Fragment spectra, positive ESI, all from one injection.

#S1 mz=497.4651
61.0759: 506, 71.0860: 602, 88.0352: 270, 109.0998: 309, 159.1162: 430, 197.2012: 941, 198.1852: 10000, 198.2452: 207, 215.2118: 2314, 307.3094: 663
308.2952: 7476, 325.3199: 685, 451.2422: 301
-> Likely formula C30H60N2O3 ([M+H]+, ion C30H61N2O3+). RT 14.0 min.
Ranked candidates for C30H60N2O3 [M+H]+: N-[2-(decanoylamino)ethyl]-12-hydroxyoctadecanamide, CCCCCCCCCC(=O)NCCNC(=O)CCCCCCCCCCC(O)CCCCCC: 0.48 | not listed: 0.52
Assigned peaks: 308.2952 C20H38NO+ | 215.2118 C12H27N2O+ | 198.1852 C12H24NO+ | 197.2012 C12H25N2+ | 159.1162 C12H15+ | 71.0860 C5H11+ | 61.0759 C2H9N2+

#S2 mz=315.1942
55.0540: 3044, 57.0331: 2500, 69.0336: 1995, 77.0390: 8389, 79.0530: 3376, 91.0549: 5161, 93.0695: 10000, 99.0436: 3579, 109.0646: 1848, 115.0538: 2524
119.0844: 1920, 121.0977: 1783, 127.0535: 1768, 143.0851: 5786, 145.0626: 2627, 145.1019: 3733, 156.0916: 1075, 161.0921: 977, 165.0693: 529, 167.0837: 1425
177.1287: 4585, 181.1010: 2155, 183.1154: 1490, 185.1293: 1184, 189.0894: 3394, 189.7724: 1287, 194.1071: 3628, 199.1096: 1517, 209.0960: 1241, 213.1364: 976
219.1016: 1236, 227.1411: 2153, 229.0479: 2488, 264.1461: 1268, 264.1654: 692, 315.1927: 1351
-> The ion is C20H27O3+. RT 14.1 min.
Assigned peaks: 315.1927 precursor | 219.1016 C13H15O3+ (C7H12 lost) | 181.1010 C14H13+ | 165.0693 C13H9+ | 145.1019 C11H13+ | 143.0851 C11H11+ | 127.0535 C10H7+ | 115.0538 C9H7+ | 109.0646 C7H9O+ | 99.0436 C5H7O2+ | 93.0695 C7H9+ | 91.0549 C7H7+ | 77.0390 C6H5+ | 69.0336 C4H5O+ | 57.0331 C3H5O+ | 55.0540 C4H7+

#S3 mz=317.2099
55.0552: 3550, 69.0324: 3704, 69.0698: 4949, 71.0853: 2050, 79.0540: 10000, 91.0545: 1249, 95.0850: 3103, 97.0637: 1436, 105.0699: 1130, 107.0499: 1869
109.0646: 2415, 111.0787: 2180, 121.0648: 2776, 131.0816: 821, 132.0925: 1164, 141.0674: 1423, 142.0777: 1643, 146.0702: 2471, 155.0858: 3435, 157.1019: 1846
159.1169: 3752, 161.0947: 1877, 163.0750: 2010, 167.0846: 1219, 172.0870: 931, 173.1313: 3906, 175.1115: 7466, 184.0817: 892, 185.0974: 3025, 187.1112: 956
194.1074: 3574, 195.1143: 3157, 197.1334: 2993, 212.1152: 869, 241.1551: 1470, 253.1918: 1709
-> The ion is C20H29O3+. RT 14.1 min.
Ranked candidates: 15-deoxy-PGJ2, CCCCCC=CC=C1C(=O)C=CC1CC=CCCCC(=O)O as [M+H]+: 0.05 | preclavulone lactone I, CCCCCC=CCC1C=CC(=O)C1CC=CC1CCC(=O)O1 as [M+H]+: 0.05 | PGD2 (LMFA03010004), CCCCCC(O)C=CC1C(=O)CC(O)C1CC=CCCCC(=O)O as [M+H-2H2O]+: 0.04 | not listed: 0.86
Assigned peaks: 197.1334 C15H17+ | 187.1112 C13H15O+ | 175.1115 C12H15O+ | 167.0846 C13H11+ | 163.0750 C10H11O2+ | 159.1169 C12H15+ | 157.1019 C12H13+ | 155.0858 C12H11+ | 142.0777 C11H10+• | 132.0925 C10H12+• | 121.0648 C8H9O+ | 109.0646 C7H9O+ | 107.0499 C7H7O+ | 105.0699 C8H9+ | 95.0850 C7H11+ | 91.0545 C7H7+ | 79.0540 C6H7+ | 71.0853 C5H11+ | 69.0698 C5H9+ | 55.0552 C4H7+

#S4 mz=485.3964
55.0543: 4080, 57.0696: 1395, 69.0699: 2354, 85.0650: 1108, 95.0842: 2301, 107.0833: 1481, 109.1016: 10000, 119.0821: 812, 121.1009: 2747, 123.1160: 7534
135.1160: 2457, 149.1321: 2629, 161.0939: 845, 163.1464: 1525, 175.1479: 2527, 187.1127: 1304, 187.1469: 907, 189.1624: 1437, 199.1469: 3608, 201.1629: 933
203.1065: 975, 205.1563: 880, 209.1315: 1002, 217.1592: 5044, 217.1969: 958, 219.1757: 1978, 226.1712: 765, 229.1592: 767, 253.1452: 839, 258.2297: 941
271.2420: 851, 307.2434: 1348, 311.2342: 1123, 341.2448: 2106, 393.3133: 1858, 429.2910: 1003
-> The ion is C32H53O3+. RT 14.1 min.
Assigned peaks: 271.2420 C20H31+ | 229.1592 C16H21O+ | 217.1592 C15H21O+ | 203.1065 C13H15O2+ | 201.1629 C15H21+ | 187.1127 C13H15O+ | 175.1479 C13H19+ | 149.1321 C11H17+ | 135.1160 C10H15+ | 123.1160 C9H15+ | 121.1009 C9H13+ | 109.1016 C8H13+ | 85.0650 C5H9O+ | 69.0699 C5H9+ | 57.0696 C4H9+ | 55.0543 C4H7+

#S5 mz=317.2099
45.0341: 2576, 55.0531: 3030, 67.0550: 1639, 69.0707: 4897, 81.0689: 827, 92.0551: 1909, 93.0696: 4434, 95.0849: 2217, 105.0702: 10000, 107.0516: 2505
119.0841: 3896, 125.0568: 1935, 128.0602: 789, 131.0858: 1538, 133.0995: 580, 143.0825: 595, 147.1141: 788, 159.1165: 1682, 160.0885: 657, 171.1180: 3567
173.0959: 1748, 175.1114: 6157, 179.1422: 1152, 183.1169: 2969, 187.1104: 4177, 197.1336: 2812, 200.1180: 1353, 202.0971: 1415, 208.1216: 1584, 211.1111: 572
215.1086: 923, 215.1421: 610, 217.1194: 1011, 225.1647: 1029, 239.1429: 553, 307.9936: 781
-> The ion is C20H29O3+. RT 14.1 min.
Assigned peaks: 239.1429 C17H19O+ (C3H10O2 lost) | 225.1647 C17H21+ (C3H8O3 lost) | 215.1421 C15H19O+ | 183.1169 C14H15+ | 179.1422 C12H19O+ | 175.1114 C12H15O+ | 173.0959 C12H13O+ | 159.1165 C12H15+ | 131.0858 C10H11+ | 105.0702 C8H9+ | 95.0849 C7H11+ | 93.0696 C7H9+ | 69.0707 C5H9+ | 67.0550 C5H7+ | 45.0341 C2H5O+

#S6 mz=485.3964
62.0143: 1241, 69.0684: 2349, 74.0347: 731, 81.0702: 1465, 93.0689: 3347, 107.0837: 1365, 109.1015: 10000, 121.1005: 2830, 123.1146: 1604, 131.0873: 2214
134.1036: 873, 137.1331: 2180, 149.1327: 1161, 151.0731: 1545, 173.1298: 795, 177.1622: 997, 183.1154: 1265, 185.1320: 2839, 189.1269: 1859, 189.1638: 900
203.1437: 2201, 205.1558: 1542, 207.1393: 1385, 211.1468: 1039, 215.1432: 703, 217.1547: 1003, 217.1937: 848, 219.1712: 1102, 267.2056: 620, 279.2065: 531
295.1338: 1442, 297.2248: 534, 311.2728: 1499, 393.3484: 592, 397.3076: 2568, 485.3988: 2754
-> The ion is C32H53O3+. RT 14.1 min.
Ranked candidates for C32H54O4 [M+H-H2O]+: CC(=O)OC1CC2C3(C)CCC(O)C(C)(C)C3CCC2(C)C2(C)CCC(C(C)(O)CCC=C(C)C)C12: 0.29 | not listed: 0.71
Assigned peaks: 485.3988 precursor | 311.2728 C23H35+ | 215.1432 C15H19O+ | 203.1437 C14H19O+ | 189.1638 C14H21+ | 189.1269 C13H17O+ | 185.1320 C14H17+ | 149.1327 C11H17+ | 137.1331 C10H17+ | 121.1005 C9H13+ | 109.1015 C8H13+ | 93.0689 C7H9+ | 81.0702 C6H9+

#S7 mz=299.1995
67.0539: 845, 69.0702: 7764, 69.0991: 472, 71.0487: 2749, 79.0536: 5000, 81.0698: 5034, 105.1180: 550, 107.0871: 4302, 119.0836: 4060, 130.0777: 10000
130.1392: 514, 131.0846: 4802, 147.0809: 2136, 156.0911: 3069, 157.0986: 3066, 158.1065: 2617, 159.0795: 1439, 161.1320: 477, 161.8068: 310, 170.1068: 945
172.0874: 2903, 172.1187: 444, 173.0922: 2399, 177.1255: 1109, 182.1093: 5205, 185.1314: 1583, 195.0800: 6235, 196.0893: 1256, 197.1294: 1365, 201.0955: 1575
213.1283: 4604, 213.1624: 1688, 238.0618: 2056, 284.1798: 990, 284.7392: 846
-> The ion is C20H27O2+. RT 14.1 min.
Assigned peaks: 213.1283 C15H17O+ (C5H10O lost) | 196.0893 C14H12O+• | 182.1093 C14H14+• | 172.0874 C12H12O+• | 161.1320 C12H17+ | 147.0809 C10H11O+ | 131.0846 C10H11+ | 130.0777 C10H10+• | 81.0698 C6H9+ | 79.0536 C6H7+ | 71.0487 C4H7O+ | 69.0702 C5H9+ | 67.0539 C5H7+

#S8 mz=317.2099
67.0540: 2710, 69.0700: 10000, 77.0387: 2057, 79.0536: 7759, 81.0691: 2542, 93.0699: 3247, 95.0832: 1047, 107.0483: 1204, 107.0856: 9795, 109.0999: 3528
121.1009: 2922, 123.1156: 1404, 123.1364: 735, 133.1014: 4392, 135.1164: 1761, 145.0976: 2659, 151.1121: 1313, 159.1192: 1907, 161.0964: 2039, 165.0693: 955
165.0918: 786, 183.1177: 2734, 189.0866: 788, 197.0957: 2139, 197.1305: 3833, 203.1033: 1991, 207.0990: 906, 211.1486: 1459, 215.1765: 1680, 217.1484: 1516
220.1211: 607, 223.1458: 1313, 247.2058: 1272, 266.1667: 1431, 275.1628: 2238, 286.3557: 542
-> The ion is C20H29O3+. RT 14.1 min.
Ranked candidates for C20H28O3 [M+H]+: hydroxyretinoate, CC(C=CC1=C(C)C(O)CCC1(C)C)=CC=CC(C)=CC(=O)O: 0.20 | C=C1CCC2C(C)(C)CCCC2(C)C1CC=C1CC(=O)OC1=O: 0.05 | not listed: 0.75
Assigned peaks: 266.1667 C19H22O+• | 247.2058 C17H27O+ (C3H2O2 lost) | 211.1486 C16H19+ | 183.1177 C14H15+ | 165.0918 C10H13O2+ | 165.0693 C13H9+ | 161.0964 C11H13O+ | 151.1121 C10H15O+ | 135.1164 C10H15+ | 133.1014 C10H13+ | 121.1009 C9H13+ | 107.0856 C8H11+ | 107.0483 C7H7O+ | 93.0699 C7H9+ | 81.0691 C6H9+ | 79.0536 C6H7+ | 77.0387 C6H5+ | 69.0700 C5H9+ | 67.0540 C5H7+

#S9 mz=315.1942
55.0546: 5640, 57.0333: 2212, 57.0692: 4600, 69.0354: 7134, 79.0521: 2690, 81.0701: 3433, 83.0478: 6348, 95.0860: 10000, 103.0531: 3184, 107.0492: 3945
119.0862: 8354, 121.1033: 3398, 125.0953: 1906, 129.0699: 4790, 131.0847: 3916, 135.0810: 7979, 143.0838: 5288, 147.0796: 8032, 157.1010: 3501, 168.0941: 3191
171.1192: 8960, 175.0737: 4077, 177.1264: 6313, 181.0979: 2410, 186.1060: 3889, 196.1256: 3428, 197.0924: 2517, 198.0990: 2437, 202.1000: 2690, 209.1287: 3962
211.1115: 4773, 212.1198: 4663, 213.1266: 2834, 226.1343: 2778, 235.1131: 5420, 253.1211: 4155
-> The ion is C20H27O3+. RT 14.2 min.
Assigned peaks: 226.1343 C16H18O+• | 213.1266 C15H17O+ | 212.1198 C15H16O+• | 211.1115 C15H15O+ | 196.1256 C15H16+• | 168.0941 C13H12+• | 157.1010 C12H13+ | 147.0796 C10H11O+ | 135.0810 C9H11O+ | 131.0847 C10H11+ | 129.0699 C10H9+ | 125.0953 C8H13O+ | 119.0862 C9H11+ | 107.0492 C7H7O+ | 95.0860 C7H11+ | 81.0701 C6H9+ | 57.0692 C4H9+ | 57.0333 C3H5O+ | 55.0546 C4H7+

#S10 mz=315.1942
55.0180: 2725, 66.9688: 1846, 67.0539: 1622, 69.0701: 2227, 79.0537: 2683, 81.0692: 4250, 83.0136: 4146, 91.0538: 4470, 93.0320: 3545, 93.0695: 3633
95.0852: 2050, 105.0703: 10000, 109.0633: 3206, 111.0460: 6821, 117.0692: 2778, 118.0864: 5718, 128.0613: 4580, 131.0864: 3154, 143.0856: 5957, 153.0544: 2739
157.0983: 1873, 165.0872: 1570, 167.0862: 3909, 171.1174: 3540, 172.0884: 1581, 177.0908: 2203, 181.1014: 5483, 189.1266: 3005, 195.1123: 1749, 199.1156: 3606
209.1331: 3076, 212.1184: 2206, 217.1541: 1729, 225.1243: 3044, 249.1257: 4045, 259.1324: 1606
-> The ion is C20H27O3+. RT 14.2 min.
Assigned peaks: 259.1324 C16H19O3+ (C4H8 lost) | 209.1331 C16H17+ | 189.1266 C13H17O+ | 181.1014 C14H13+ | 177.0908 C11H13O2+ | 172.0884 C12H12O+• | 171.1174 C13H15+ | 167.0862 C13H11+ | 153.0544 C8H9O3+ | 143.0856 C11H11+ | 131.0864 C10H11+ | 128.0613 C10H8+• | 117.0692 C9H9+ | 105.0703 C8H9+ | 95.0852 C7H11+ | 93.0695 C7H9+ | 91.0538 C7H7+ | 83.0136 C4H3O2+ | 81.0692 C6H9+ | 79.0537 C6H7+ | 69.0701 C5H9+ | 67.0539 C5H7+ | 55.0180 C3H3O+

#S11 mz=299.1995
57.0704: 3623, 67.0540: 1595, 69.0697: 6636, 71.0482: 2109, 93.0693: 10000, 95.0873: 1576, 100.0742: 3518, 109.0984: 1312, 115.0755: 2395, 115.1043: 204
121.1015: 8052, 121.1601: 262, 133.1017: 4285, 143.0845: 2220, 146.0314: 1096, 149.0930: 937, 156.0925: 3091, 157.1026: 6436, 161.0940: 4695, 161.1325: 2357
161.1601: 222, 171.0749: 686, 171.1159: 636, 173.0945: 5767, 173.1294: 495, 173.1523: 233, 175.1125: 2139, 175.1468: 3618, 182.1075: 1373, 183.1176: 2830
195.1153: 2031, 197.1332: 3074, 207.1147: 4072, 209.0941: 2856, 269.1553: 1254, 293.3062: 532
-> The ion is C20H27O2+. RT 14.2 min.
Ranked candidates: hydroxyretinoate, CC(C=CC1=C(C)C(O)CCC1(C)C)=CC=CC(C)=CC(=O)O as [M+H-H2O]+: 0.09 | CC(C=CC=C(C)C=CC1=C(C)CCC(=O)C1(C)C)=CC=O as [M+H]+: 0.06 | CC1CC(=O)C=C2C=CC3C4CCC(=O)C4(C)CCC3C21C as [M+H]+: 0.03 | not listed: 0.82
Assigned peaks: 197.1332 C15H17+ | 183.1176 C14H15+ | 175.1125 C12H15O+ | 171.1159 C13H15+ | 161.1325 C12H17+ | 156.0925 C12H12+• | 133.1017 C10H13+ | 121.1015 C9H13+ | 115.0755 C6H11O2+ | 93.0693 C7H9+ | 71.0482 C4H7O+ | 69.0697 C5H9+ | 67.0540 C5H7+ | 57.0704 C4H9+

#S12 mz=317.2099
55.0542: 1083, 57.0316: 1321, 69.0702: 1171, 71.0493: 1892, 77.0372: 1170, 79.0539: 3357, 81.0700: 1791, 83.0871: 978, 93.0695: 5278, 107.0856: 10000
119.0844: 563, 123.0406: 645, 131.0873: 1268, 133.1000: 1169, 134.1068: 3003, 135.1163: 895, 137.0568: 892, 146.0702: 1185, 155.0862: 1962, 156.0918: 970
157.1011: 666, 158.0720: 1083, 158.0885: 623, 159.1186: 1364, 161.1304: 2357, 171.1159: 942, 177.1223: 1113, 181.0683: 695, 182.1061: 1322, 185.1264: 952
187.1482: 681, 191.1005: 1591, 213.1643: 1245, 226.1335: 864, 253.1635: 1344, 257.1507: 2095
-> The ion is C20H29O3+. RT 14.2 min.
Ranked candidates for C20H28O3 [M+H]+: hydroxyretinoate, CC(C=CC1=C(C)C(O)CCC1(C)C)=CC=CC(C)=CC(=O)O: 0.23 | not listed: 0.77
Assigned peaks: 213.1643 C16H21+ | 187.1482 C14H19+ | 171.1159 C13H15+ | 158.0720 C11H10O+• | 157.1011 C12H13+ | 155.0862 C12H11+ | 135.1163 C10H15+ | 107.0856 C8H11+ | 93.0695 C7H9+ | 81.0700 C6H9+ | 79.0539 C6H7+ | 71.0493 C4H7O+ | 69.0702 C5H9+ | 55.0542 C4H7+

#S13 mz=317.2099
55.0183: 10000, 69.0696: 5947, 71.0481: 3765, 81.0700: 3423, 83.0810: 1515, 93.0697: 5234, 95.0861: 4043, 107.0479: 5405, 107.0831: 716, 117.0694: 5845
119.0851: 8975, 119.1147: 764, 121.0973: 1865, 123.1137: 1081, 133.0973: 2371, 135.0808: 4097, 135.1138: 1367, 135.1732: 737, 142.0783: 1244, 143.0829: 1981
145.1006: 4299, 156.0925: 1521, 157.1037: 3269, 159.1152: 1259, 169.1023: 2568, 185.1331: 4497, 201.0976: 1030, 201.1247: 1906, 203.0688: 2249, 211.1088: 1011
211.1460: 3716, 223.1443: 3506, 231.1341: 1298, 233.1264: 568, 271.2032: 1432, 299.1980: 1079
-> The ion is C20H29O3+. RT 14.2 min.
Ranked candidates for C20H28O3 [M+H]+: hydroxyretinoate, CC(C=CC1=C(C)C(O)CCC1(C)C)=CC=CC(C)=CC(=O)O: 0.10 | 18-hydroxyretinoate, CC(C=CC1=C(CO)CCCC1(C)C)=CC=CC(C)=CC(=O)O: 0.07 | not listed: 0.83
Assigned peaks: 185.1331 C14H17+ | 156.0925 C12H12+• | 145.1006 C11H13+ | 142.0783 C11H10+• | 135.0808 C9H11O+ | 119.0851 C9H11+ | 117.0694 C9H9+ | 95.0861 C7H11+ | 93.0697 C7H9+ | 81.0700 C6H9+ | 69.0696 C5H9+ | 55.0183 C3H3O+

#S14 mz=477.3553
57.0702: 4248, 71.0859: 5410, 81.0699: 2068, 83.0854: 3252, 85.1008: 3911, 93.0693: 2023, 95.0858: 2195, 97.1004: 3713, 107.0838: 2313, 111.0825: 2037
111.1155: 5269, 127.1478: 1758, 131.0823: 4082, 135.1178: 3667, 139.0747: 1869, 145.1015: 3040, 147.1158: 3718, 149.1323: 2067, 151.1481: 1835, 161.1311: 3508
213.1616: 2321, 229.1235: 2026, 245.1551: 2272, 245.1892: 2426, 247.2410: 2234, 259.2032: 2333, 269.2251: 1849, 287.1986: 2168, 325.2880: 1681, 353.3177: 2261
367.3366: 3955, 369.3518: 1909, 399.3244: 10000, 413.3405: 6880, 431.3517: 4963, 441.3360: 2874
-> The ion is C29H49O5+. RT 14.3 min.
Ranked candidates for C29H48O5 [M+H]+: CC(=O)OC1CCC(C)(C2CCC3(C)C(C(C)CCCC(C)C)CCC3C2CC(=O)O)C(=O)C1: 0.13 | not listed: 0.87
Assigned peaks: 441.3360 C29H45O3+ (2 H2O lost) | 431.3517 C28H47O3+ (CH2O2 lost) | 413.3405 C28H45O2+ (CH2O2 + H2O lost) | 399.3244 C27H43O2+ (C2H6O3 lost) | 369.3518 C27H45+ | 367.3366 C27H43+ | 325.2880 C24H37+ | 247.2410 C18H31+ | 245.1892 C17H25O+ | 229.1235 C15H17O2+ | 151.1481 C11H19+ | 149.1323 C11H17+ | 145.1015 C11H13+ | 139.0747 C8H11O2+ | 135.1178 C10H15+ | 127.1478 C9H19+ | 97.1004 C7H13+ | 95.0858 C7H11+ | 93.0693 C7H9+ | 85.1008 C6H13+ | 83.0854 C6H11+ | 81.0699 C6H9+ | 71.0859 C5H11+ | 57.0702 C4H9+

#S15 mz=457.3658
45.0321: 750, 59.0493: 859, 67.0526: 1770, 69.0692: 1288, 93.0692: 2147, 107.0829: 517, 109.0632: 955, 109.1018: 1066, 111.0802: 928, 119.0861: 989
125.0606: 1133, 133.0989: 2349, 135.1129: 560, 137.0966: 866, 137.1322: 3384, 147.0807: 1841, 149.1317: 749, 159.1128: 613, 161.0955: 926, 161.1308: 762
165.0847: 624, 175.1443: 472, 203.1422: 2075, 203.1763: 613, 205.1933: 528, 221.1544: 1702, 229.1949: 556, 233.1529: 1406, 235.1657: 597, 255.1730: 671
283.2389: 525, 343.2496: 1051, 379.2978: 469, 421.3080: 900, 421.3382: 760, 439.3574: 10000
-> The ion is C30H49O3+. RT 14.3 min.
Assigned peaks: 439.3574 C30H47O2+ (H2O lost) | 233.1529 C15H21O2+ | 229.1949 C17H25+ | 221.1544 C14H21O2+ | 203.1422 C14H19O+ | 161.0955 C11H13O+ | 149.1317 C11H17+ | 147.0807 C10H11O+ | 137.1322 C10H17+ | 137.0966 C9H13O+ | 125.0606 C7H9O2+ | 119.0861 C9H11+ | 111.0802 C7H11O+ | 109.1018 C8H13+ | 93.0692 C7H9+ | 69.0692 C5H9+ | 59.0493 C3H7O+

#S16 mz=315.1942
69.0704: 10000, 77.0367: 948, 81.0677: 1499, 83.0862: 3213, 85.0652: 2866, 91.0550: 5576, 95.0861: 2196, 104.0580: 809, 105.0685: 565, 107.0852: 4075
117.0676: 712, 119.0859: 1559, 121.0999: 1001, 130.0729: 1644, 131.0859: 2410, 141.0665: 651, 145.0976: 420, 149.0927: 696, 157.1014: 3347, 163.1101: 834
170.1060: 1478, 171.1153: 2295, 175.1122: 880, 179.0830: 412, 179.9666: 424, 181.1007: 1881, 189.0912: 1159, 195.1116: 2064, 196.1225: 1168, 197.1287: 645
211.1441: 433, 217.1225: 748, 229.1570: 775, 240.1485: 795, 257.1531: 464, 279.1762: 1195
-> The ion is C20H27O3+. RT 14.4 min.
Ranked candidates for C20H26O3 [M+H]+: Jolkinolide A, CC1=C2C(=CC3C4(C)CCCC(C)(C)C4CCC34OC24)OC1=O: 0.19 | not listed: 0.81
Assigned peaks: 257.1531 C17H21O2+ (C3H6O lost) | 217.1225 C14H17O2+ (C6H10O lost) | 189.0912 C12H13O2+ | 181.1007 C14H13+ | 175.1122 C12H15O+ | 157.1014 C12H13+ | 131.0859 C10H11+ | 119.0859 C9H11+ | 107.0852 C8H11+ | 95.0861 C7H11+ | 91.0550 C7H7+ | 85.0652 C5H9O+ | 83.0862 C6H11+ | 69.0704 C5H9+

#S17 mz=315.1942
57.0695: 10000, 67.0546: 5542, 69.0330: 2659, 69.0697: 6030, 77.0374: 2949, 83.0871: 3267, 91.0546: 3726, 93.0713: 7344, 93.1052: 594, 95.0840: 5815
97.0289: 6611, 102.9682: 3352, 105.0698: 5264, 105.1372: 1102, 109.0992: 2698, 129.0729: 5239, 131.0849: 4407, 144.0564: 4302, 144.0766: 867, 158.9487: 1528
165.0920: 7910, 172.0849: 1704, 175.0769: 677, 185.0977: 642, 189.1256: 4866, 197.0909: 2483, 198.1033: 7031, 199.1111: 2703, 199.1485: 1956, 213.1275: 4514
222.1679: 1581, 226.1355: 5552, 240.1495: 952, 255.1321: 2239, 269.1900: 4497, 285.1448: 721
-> The ion is C20H27O3+. RT 14.4 min.
Assigned peaks: 269.1900 C19H25O+ (CH2O2 lost) | 226.1355 C16H18O+• | 213.1275 C15H17O+ | 199.1485 C15H19+ | 199.1111 C14H15O+ | 198.1033 C14H14O+• | 165.0920 C10H13O2+ | 144.0564 C10H8O+• | 131.0849 C10H11+ | 105.0698 C8H9+ | 97.0289 C5H5O2+ | 91.0546 C7H7+ | 69.0697 C5H9+ | 69.0330 C4H5O+ | 67.0546 C5H7+ | 57.0695 C4H9+

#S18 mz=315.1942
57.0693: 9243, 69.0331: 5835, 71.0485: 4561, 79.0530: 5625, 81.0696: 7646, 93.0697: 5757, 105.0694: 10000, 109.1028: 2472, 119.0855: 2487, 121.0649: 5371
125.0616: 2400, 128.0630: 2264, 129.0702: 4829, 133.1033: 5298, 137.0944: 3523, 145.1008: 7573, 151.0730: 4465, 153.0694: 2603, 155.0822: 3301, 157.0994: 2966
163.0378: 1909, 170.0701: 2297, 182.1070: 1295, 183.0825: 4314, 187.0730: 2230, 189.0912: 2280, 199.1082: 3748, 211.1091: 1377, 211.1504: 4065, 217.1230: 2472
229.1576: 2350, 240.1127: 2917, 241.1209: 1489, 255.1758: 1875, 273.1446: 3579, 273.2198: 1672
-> The ion is C20H27O3+. RT 14.5 min.
Assigned peaks: 217.1230 C14H17O2+ (C6H10O lost) | 189.0912 C12H13O2+ | 153.0694 C12H9+ | 145.1008 C11H13+ | 129.0702 C10H9+ | 128.0630 C10H8+• | 121.0649 C8H9O+ | 119.0855 C9H11+ | 105.0694 C8H9+ | 93.0697 C7H9+ | 81.0696 C6H9+ | 71.0485 C4H7O+ | 69.0331 C4H5O+ | 57.0693 C4H9+

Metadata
Sample origin: Sandwithia guyanensis
MS platform: 6520 Quadrupole Time-of-Flight LC/MS
Preparation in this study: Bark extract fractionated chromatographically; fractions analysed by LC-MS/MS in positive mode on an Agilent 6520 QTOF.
This injection: material: bark; fraction: F9
Title: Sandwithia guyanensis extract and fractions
Keywords: Sandwithia, Euphorbiaceae
